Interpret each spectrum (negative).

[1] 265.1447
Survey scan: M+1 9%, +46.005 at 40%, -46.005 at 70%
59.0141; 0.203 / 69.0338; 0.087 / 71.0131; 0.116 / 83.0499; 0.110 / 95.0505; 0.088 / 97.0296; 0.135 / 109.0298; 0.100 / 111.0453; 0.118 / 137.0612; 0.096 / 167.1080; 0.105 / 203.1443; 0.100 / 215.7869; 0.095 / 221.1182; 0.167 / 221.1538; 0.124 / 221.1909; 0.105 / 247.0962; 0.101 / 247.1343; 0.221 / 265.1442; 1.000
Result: The ion is C15H21O4-. RT = 0.5 min Energy setting: 28.

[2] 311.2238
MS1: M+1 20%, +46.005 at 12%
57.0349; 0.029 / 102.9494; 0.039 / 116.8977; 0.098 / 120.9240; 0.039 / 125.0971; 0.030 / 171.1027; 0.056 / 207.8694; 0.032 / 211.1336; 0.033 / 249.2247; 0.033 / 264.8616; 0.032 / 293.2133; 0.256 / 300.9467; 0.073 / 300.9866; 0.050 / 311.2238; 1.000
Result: Ion C18H31O4-, likely [M-H]- of C18H32O4; structure open. Class: Fatty Acyls. RT = 0.6 min Energy setting: 28.

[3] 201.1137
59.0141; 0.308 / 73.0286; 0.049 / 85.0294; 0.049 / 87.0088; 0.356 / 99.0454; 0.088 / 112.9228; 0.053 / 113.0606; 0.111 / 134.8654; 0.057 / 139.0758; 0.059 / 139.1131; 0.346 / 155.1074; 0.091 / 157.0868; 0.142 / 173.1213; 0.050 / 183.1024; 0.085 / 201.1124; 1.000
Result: Fragment formulas: 157.0868 C8H13O3-, 139.1131 C9H15O-, 87.0088 C3H3O3-, 59.0141 C2H3O2-. The ion is C10H17O4-. RT = 0.6 min Energy setting: 28.

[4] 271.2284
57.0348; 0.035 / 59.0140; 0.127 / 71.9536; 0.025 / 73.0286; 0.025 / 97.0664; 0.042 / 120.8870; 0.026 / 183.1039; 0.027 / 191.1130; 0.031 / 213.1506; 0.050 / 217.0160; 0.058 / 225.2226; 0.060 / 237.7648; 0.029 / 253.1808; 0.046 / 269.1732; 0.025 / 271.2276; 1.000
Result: The ion is C16H31O3-. RT = 0.8 min Energy setting: 28.

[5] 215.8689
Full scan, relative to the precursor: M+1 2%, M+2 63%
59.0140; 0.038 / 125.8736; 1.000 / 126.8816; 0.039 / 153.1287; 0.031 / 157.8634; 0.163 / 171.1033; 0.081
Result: No confident match or formula. RT = 1.0 min Energy setting: 28.

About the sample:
Organism: Mus musculus
Acquired on: Thermo Q Exactive HF hybrid Orbitrap
This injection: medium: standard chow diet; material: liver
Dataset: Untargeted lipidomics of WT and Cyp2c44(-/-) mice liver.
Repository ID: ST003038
